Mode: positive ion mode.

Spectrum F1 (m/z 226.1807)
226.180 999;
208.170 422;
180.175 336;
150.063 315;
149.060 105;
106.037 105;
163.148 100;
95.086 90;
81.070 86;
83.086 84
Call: Ion formula C13H24NO2+; adduct and structure open. Confidence 0.99. tR 448 s.
Peak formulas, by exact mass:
81.070 C6H9+
83.086 C6H11+
95.086 C7H11+
163.148 C12H19+ loss of CH5NO2
180.175 C12H22N+ loss of CH2O2
208.170 C13H22NO+ loss of H2O
226.180 C13H24NO2+ (precursor)

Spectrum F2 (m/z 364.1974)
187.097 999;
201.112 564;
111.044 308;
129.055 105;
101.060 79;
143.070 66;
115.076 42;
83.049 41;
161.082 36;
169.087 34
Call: Ion C16H30NO8+, likely [M+NH4]+ of C16H26O8; structure open. Likely class: Carboxylic acids and derivatives. Confidence 0.99. tR 454 s.
Peak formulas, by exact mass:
83.049 C5H7O+
101.060 C5H9O2+
111.044 C6H7O2+
115.076 C6H11O2+
129.055 C6H9O3+
143.070 C7H11O3+
187.097 C9H15O4+
201.112 C10H17O4+

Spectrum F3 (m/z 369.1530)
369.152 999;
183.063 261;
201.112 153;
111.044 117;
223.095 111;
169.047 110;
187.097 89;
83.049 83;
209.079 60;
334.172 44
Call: Ion C16H26NaO8+, likely [M+Na]+ of C16H26O8; structure open. Likely class: Carboxylic acids and derivatives. Confidence 0.96. tR 454 s.
Peak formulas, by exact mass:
83.049 C5H7O+
111.044 C6H7O2+
169.047 C6H10NaO4+
183.063 C7H12NaO4+
187.097 C9H15O4+
201.112 C10H17O4+
209.079 C9H14NaO4+
223.095 C10H16NaO4+
369.152 C16H26NaO8+ (precursor)

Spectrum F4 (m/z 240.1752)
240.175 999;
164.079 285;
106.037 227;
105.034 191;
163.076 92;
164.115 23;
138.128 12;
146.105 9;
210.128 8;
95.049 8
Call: No annotation. tR 455 s.

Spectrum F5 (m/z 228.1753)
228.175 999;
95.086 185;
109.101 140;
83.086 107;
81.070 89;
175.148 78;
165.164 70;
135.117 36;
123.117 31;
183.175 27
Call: Ion formula C16H22N+; adduct and structure open. Likely class: Quinolines and derivatives. Confidence 0.98. tR 460 s.
Peak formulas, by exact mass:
81.070 C6H9+
83.086 C6H11+
95.086 C7H11+
109.101 C8H13+
123.117 C9H15+
135.117 C10H15+ loss of C6H7N
175.148 C13H19+ loss of C3H3N
228.175 C16H22N+ (precursor)

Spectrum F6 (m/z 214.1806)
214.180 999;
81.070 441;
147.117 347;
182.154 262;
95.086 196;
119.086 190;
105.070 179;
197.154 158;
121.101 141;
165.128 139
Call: Ion formula C12H24NO2+; adduct and structure open. Confidence 1.00. tR 462 s.
Peak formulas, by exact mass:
81.070 C6H9+
95.086 C7H11+
105.070 C8H9+
119.086 C9H11+ loss of C3H13NO2
121.101 C9H13+ loss of C3H11NO2
147.117 C11H15+ loss of CH9NO2
165.128 C11H17O+ loss of CH7NO
182.154 C11H20NO+ loss of CH4O
197.154 C12H21O2+ loss of NH3
214.180 C12H24NO2+ (precursor)

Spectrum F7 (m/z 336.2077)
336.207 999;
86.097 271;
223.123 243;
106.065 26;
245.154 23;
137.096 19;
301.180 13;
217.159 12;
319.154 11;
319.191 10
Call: Ion formula C21H26N3O+; adduct and structure open. Confidence 0.98. tR 462 s.
Peak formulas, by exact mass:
86.097 C5H12N+
106.065 C7H8N+
137.096 C9H13O+
217.159 C15H21O+
223.123 C15H15N2+
336.207 C21H26N3O+ (precursor)

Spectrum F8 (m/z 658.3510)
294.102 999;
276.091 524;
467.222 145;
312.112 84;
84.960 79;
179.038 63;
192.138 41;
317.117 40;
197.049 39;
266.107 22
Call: Not annotated. tR 470 s.

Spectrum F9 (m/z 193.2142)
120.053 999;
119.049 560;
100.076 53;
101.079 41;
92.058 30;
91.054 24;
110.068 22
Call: No annotation. tR 470 s.

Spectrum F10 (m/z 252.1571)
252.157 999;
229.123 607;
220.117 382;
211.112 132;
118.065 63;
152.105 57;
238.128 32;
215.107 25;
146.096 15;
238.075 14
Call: Unassigned. tR 471 s.

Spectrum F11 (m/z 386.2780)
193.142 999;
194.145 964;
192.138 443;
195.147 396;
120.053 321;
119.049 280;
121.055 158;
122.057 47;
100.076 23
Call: Unknown. tR 472 s.

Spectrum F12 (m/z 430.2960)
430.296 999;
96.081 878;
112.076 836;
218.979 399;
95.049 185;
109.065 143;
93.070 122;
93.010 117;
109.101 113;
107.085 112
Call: Ion formula C26H40NO4+; adduct and structure open. Confidence 1.00. tR 493 s.
Peak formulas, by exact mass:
93.070 C7H9+
95.049 C6H7O+
96.081 C6H10N+
107.085 C8H11+
109.065 C7H9O+
109.101 C8H13+
112.076 C6H10NO+
430.296 C26H40NO4+ (precursor)

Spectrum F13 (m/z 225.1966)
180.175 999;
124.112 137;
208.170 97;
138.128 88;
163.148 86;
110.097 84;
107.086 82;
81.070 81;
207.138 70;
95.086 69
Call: Ion formula C13H25N2O+; adduct and structure open. Confidence 0.98. tR 495 s.
Peak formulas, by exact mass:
81.070 C6H9+
95.086 C7H11+
107.086 C8H11+
110.097 C7H12N+
124.112 C8H14N+
138.128 C9H16N+ loss of C4H9NO
163.148 C12H19+ loss of CH6N2O
180.175 C12H22N+ loss of CH3NO
208.170 C13H22NO+ loss of NH3

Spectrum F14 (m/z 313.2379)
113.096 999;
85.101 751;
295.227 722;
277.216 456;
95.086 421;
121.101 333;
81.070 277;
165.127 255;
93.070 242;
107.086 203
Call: Ion formula C18H33O4+; adduct and structure open. Confidence 0.99. tR 496 s.
Peak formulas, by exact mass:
81.070 C6H9+
85.101 C6H13+
93.070 C7H9+
95.086 C7H11+
107.086 C8H11+
113.096 C7H13O+
121.101 C9H13+
165.127 C11H17O+
277.216 C18H29O2+ loss of 2 H2O
295.227 C18H31O3+ loss of H2O

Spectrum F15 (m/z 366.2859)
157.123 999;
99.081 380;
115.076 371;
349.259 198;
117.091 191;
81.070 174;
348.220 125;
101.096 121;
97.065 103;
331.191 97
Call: Ion C18H40NO6+, likely [M+NH4]+ of C18H36O6; structure open. Confidence 0.96. tR 500 s.
Peak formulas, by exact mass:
81.070 C6H9+
97.065 C6H9O+
99.081 C6H11O+
101.096 C6H13O+
115.076 C6H11O2+
117.091 C6H13O2+
157.123 C9H17O2+
349.259 C18H37O6+ loss of NH3

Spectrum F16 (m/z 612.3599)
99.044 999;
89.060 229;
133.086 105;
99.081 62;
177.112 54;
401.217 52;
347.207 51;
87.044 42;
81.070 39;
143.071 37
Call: Ion C28H54NO13+, likely [M+NH4]+ of C28H50O13; structure open. Confidence 0.99. tR 501 s.
Peak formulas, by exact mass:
87.044 C4H7O2+
89.060 C4H9O2+
99.044 C5H7O2+
99.081 C6H11O+
133.086 C6H13O3+
177.112 C8H17O4+
347.207 C17H31O7+

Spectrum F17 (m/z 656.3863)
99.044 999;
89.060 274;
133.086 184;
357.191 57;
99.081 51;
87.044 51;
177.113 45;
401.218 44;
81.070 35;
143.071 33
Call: Ion C30H58NO14+, likely [M+NH4]+ of C30H54O14; structure open. Likely class: Carboxylic acids and derivatives. Confidence 0.99. tR 505 s.
Peak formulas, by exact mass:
87.044 C4H7O2+
89.060 C4H9O2+
99.044 C5H7O2+
99.081 C6H11O+
133.086 C6H13O3+
177.113 C8H17O4+
357.191 C18H29O7+

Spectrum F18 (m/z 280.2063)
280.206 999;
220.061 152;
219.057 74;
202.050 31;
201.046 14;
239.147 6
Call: Unknown. tR 507 s.

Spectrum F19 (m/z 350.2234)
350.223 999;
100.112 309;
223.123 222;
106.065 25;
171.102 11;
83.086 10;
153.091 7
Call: Ion formula probably C22H28N3O+. Confidence 0.79. tR 511 s.
Peak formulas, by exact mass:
100.112 C6H14N+
106.065 C7H8N+
223.123 C15H15N2+
350.223 C22H28N3O+ (precursor)

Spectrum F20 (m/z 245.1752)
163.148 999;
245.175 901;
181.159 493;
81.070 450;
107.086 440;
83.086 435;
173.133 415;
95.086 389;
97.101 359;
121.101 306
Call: Formula C13H24O4, ion [M+H]+. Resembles Brassylic acid (C(CCCCCCCCC(=O)O)CCC(=O)O) but not peak for peak; possibly an isomer. Shorthand FA 13:1;O2. Branching and double-bond position are not determined by this spectrum. tR 519 s.
Peak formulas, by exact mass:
81.070 C6H9+
83.086 C6H11+
95.086 C7H11+
97.101 C7H13+
107.086 C8H11+
121.101 C9H13+
163.148 C12H19+ loss of CH6O4
173.133 C13H17+ loss of H8O4
181.159 C12H21O+ loss of CH2O2 + H2O
245.175 C13H25O4+ (precursor)

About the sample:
Source given for the study: environmental samples
Mass spectrometer: Q Exactive
Preparation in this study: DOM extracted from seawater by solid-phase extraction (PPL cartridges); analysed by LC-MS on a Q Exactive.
Sample metadata: method: Q Exactive LC-MS; extract: solid-phase extraction (PPL); setting: coral reef; material: coral reef seawater dissolved organic matter
Study: DOM - Curacao Coral Reef
Accession: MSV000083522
